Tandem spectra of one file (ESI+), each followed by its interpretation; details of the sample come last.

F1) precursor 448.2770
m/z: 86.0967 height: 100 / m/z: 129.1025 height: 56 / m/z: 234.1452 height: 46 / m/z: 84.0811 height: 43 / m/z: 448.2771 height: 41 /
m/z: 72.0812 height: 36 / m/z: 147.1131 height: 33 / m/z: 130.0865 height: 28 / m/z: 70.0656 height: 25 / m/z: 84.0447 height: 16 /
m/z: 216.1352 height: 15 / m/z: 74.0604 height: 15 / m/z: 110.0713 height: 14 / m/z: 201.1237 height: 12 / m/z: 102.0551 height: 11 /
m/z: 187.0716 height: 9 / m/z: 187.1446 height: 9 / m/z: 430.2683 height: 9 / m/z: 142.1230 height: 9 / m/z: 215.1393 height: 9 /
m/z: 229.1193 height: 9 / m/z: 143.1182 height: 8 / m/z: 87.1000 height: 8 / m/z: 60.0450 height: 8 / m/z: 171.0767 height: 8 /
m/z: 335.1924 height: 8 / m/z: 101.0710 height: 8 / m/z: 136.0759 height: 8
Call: Ion C19H38N5O7+, likely [M+H]+ of C19H37N5O7; structure open. Likely class: Polypeptides. Observed at 0.7 min.
Annotated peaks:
- 60.0450: C2H6NO+
- 70.0656: C4H8N+
- 72.0812: C4H10N+
- 74.0604: C3H8NO+
- 84.0447: C4H6NO+
- 84.0811: C5H10N+
- 86.0967: C5H12N+
- 101.0710: C4H9N2O+
- 102.0551: C4H8NO2+
- 110.0713: C5H8N3+
- 130.0865: C6H12NO2+
- 136.0759: C8H10NO+
- 142.1230: C8H16NO+
- 143.1182: C7H15N2O+
- 147.1131: C6H15N2O2+
- 171.0767: C7H11N2O3+
- 187.0716: C7H11N2O4+
- 187.1446: C9H19N2O2+
- 201.1237: C9H17N2O3+
- 215.1393: C10H19N2O3+
- 216.1352: C9H18N3O3+
- 229.1193: C10H17N2O4+
- 234.1452: C9H20N3O4+
- 335.1924: C13H27N4O6+
- 430.2683: C19H36N5O6+ (loss of H2O)
- 448.2771: precursor
Candidates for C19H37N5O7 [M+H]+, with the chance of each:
- 0.10 CC(C)CC(N)C(=O)NC(C(=O)NC(CO)C(=O)NC(CCCCN)C(=O)O)C(C)O (in silico)
- 0.08 CCC(C)C(N)C(=O)NC(C(=O)NC(CO)C(=O)NC(CCCCN)C(=O)O)C(C)O (in silico)
- 0.82 other

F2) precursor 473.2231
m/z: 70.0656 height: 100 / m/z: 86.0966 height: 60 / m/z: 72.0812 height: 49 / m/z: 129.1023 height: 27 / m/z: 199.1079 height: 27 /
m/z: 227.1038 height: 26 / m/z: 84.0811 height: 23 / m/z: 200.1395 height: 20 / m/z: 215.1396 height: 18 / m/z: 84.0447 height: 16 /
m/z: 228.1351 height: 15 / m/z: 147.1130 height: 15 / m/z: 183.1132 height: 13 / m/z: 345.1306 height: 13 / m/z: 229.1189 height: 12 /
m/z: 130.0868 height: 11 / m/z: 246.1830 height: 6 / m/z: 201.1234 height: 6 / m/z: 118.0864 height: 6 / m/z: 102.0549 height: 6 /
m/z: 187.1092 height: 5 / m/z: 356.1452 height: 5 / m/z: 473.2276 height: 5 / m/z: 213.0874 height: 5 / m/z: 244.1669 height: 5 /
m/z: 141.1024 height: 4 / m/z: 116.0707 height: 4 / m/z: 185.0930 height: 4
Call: Ion C20H33N4O9+, likely [M+H]+ of C20H32N4O9; structure open. Observed at 0.7 min.
Annotated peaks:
- 70.0656: C4H8N+
- 72.0812: C4H10N+
- 84.0447: C4H6NO+
- 84.0811: C5H10N+
- 86.0966: C5H12N+
- 102.0549: C4H8NO2+
- 116.0707: C5H10NO2+
- 118.0864: C5H12NO2+
- 130.0868: C6H12NO2+
- 141.1024: C7H13N2O+
- 147.1130: C6H15N2O2+
- 183.1132: C9H15N2O2+
- 185.0930: C8H13N2O3+
- 199.1079: C9H15N2O3+
- 200.1395: C9H18N3O2+
- 201.1234: C9H17N2O3+
- 213.0874: C9H13N2O4+
- 215.1396: C10H19N2O3+
- 227.1038: C10H15N2O4+
- 228.1351: C10H18N3O3+
- 229.1189: C10H17N2O4+
- 244.1669: C11H22N3O3+
- 345.1306: C14H21N2O8+
- 356.1452: C15H22N3O7+
- 473.2276: precursor
Candidates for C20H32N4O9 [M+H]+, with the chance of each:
- 0.12 CC(C)C(NC(=O)C(CCC(=O)O)NC(=O)C(CCC(=O)O)NC(=O)C1CCCN1)C(=O)O (in silico)
- 0.88 other

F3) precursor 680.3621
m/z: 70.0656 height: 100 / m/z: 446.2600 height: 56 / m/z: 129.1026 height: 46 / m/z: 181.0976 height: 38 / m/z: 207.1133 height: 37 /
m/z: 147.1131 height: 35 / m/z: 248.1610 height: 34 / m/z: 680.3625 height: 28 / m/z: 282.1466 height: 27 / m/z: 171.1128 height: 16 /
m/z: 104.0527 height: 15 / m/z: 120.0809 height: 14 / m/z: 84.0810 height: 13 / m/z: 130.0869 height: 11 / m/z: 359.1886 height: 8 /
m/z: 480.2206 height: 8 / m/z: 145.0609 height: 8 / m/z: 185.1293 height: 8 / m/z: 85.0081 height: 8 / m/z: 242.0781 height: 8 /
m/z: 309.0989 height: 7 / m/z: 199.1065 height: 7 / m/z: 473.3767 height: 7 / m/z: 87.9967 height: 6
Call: Ion C31H50N7O10+, likely [M+H]+ of C31H49N7O10; structure open. Likely class: Polypeptides. Observed at 0.8 min.
Annotated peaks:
- 70.0656: C4H8N+
- 84.0810: C5H10N+
- 120.0809: C8H10N+
- 130.0869: C6H12NO2+
- 145.0609: C5H9N2O3+
- 147.1131: C6H15N2O2+
- 171.1128: C8H15N2O2+
- 181.0976: C9H13N2O2+
- 185.1293: C9H17N2O2+
- 207.1133: C11H15N2O2+
- 248.1610: C10H22N3O4+
- 282.1466: C14H16N7+
- 309.0989: C16H13N4O3+
- 446.2600: C19H36N5O7+
- 480.2206: C20H30N7O7+
- 680.3625: precursor
Candidates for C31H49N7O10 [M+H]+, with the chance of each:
- 0.19 CC(O)C(NC(=O)C(NC(=O)C1CCCN1C(=O)C(Cc1ccccc1)NC(=O)C(N)CO)C(C)O)C(=O)NC(CCCCN)C(=O)O (in silico)
- 0.81 other

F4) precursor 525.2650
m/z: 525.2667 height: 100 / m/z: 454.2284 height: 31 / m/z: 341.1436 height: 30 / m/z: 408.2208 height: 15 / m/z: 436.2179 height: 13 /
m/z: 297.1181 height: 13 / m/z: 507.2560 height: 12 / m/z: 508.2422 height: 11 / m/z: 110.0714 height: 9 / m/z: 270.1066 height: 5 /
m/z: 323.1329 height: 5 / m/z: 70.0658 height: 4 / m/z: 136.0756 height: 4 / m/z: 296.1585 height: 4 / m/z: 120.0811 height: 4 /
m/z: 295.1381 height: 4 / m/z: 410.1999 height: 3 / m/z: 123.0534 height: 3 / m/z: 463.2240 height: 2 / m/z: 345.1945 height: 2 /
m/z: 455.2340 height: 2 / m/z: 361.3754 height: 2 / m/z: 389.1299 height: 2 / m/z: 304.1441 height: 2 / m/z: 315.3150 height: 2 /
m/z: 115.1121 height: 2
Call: Ion C21H38N6NaO8+, likely [M+Na]+ of C21H38N6O8; structure open. Observed at 0.9 min.
Annotated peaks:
- 70.0658: C4H8N+
- 110.0714: C5H8N3+
- 115.1121: C7H15O+
- 120.0811: C8H10N+
- 123.0534: C4H8N2NaO+
- 136.0756: C8H10NO+
- 270.1066: C9H17N3NaO5+
- 296.1585: C12H23N3NaO4+
- 297.1181: C10H18N4NaO5+
- 408.2208: C17H31N5NaO5+
- 436.2179: C18H31N5NaO6+ (loss of C3H7NO2)
- 454.2284: C18H33N5NaO7+ (loss of C3H5NO)
- 507.2560: C21H36N6NaO7+ (loss of H2O)
- 525.2667: precursor

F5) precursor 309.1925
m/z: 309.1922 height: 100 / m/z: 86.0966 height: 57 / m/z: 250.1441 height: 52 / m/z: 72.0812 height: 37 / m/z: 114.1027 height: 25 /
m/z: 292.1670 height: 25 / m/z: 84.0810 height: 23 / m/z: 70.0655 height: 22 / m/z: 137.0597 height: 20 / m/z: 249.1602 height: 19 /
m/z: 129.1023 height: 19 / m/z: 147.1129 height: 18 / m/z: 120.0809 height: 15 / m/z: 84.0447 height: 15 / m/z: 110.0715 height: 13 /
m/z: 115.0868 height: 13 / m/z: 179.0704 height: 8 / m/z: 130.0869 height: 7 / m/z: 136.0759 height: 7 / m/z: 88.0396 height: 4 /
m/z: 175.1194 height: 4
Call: Ion C15H25N4O3+, likely [M+H]+ of C15H24N4O3; structure open. Observed at 1.3 min.
Annotated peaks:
- 70.0655: C4H8N+
- 72.0812: C4H10N+
- 84.0447: C4H6NO+
- 84.0810: C5H10N+
- 86.0966: C5H12N+
- 88.0396: C3H6NO2+
- 110.0715: C5H8N3+
- 114.1027: C5H12N3+
- 115.0868: C5H11N2O+
- 120.0809: C8H10N+
- 130.0869: C6H12NO2+
- 136.0759: C8H10NO+
- 137.0597: C8H9O2+
- 147.1129: C6H15N2O2+
- 175.1194: C6H15N4O2+
- 179.0704: C10H11O3+
- 249.1602: C14H21N2O2+ (loss of CH4N2O)
- 250.1441: C14H20NO3+ (loss of CH5N3)
- 292.1670: C15H22N3O3+ (loss of NH3)
- 309.1922: precursor
Candidates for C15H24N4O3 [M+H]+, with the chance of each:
- 0.11 COc1cc(CCC(=O)NCCCCNC(=N)N)ccc1O (in silico)
- 0.08 COc1ccc(CCC(=O)NCCCCNC(=N)N)cc1O (in silico)
- 0.81 other

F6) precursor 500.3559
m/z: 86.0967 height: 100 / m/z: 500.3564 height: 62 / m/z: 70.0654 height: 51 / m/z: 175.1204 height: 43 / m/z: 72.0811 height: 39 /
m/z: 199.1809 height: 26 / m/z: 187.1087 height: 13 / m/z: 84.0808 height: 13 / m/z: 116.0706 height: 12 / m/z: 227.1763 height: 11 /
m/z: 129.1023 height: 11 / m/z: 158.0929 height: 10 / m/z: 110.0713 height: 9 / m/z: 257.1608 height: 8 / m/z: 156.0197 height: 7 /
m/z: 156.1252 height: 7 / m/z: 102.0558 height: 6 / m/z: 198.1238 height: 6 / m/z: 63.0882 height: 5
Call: Composition C23H46N7O5+; not identified further. Likely class: Polypeptides. Observed at 1.4 min.
Annotated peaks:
- 70.0654: C4H8N+
- 72.0811: C4H10N+
- 84.0808: C5H10N+
- 86.0967: C5H12N+
- 102.0558: C4H8NO2+
- 110.0713: C5H8N3+
- 116.0706: C5H10NO2+
- 156.1252: C6H14N5+
- 158.0929: C6H12N3O2+
- 187.1087: C8H15N2O3+
- 198.1238: C9H16N3O2+
- 199.1809: C11H23N2O+
- 227.1763: C12H23N2O2+
- 257.1608: C11H21N4O3+
- 500.3564: precursor

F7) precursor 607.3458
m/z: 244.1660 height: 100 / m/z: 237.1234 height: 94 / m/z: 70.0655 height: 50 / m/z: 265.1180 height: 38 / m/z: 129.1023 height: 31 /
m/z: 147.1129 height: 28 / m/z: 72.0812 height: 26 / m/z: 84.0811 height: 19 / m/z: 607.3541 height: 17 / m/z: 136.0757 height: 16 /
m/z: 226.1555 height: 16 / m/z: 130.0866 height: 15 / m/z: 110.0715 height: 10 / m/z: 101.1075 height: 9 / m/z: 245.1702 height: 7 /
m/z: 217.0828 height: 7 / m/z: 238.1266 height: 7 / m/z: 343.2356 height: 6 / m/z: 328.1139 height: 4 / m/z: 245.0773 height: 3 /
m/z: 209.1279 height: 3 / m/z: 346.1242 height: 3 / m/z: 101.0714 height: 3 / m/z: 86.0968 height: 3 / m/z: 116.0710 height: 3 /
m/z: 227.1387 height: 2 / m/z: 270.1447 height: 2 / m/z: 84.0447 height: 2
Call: Ion C29H47N6O8+, likely [M+H]+ of C29H46N6O8; structure open. Likely class: Polypeptides. Observed at 2.0 min.
Annotated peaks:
- 70.0655: C4H8N+
- 72.0812: C4H10N+
- 84.0811: C5H10N+
- 101.1075: C5H13N2+
- 110.0715: C5H8N3+
- 130.0866: C6H12NO2+
- 136.0757: C8H10NO+
- 147.1129: C6H15N2O2+
- 226.1555: C11H20N3O2+
- 237.1234: C12H17N2O3+
- 244.1660: C11H22N3O3+
- 265.1180: C13H17N2O4+
- 343.2356: C16H31N4O4+
Candidates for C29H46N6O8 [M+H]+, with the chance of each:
- 0.17 CC(C)C(NC(=O)C(Cc1ccc(O)cc1)NC(=O)C(N)C(C)O)C(=O)N1CCCC1C(=O)NC(CCCCN)C(=O)O (in silico)
- 0.83 other

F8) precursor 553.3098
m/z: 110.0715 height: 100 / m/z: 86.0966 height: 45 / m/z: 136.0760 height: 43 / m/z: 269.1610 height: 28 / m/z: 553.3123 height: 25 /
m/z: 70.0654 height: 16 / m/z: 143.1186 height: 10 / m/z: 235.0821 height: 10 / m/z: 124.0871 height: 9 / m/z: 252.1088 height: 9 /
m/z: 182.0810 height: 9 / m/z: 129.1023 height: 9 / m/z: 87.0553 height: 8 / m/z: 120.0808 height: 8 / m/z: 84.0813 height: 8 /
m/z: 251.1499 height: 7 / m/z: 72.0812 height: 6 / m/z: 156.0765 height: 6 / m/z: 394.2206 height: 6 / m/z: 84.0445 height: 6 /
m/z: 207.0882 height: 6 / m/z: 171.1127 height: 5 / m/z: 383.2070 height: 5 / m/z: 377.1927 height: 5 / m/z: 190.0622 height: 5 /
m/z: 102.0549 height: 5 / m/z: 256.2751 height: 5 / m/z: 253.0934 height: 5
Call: Ion C24H41N8O7+, likely [M+H]+ of C24H40N8O7; structure open. Likely class: Polypeptides. Observed at 2.0 min.
Annotated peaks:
- 70.0654: C4H8N+
- 72.0812: C4H10N+
- 84.0445: C4H6NO+
- 84.0813: C5H10N+
- 86.0966: C5H12N+
- 87.0553: C3H7N2O+
- 102.0549: C4H8NO2+
- 110.0715: C5H8N3+
- 120.0808: C8H10N+
- 124.0871: C6H10N3+
- 136.0760: C8H10NO+
- 143.1186: C7H15N2O+
- 156.0765: C6H10N3O2+
- 171.1127: C8H15N2O2+
- 182.0810: C9H12NO3+
- 190.0622: C9H8N3O2+
- 207.0882: C9H11N4O2+
- 253.0934: C10H13N4O4+
- 256.2751: C15H34N3+
- 377.1927: C17H25N6O4+
- 394.2206: C17H28N7O4+
- 553.3123: precursor

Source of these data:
Species: Mus musculus
Instrument: Q Exactive
Sample: extract: methanol-water (1:1); material: caecum; method: reverse phase C18, positive ESI, Q Exactive
Title: ABX 3D Mouse Plates 1-16
MassIVE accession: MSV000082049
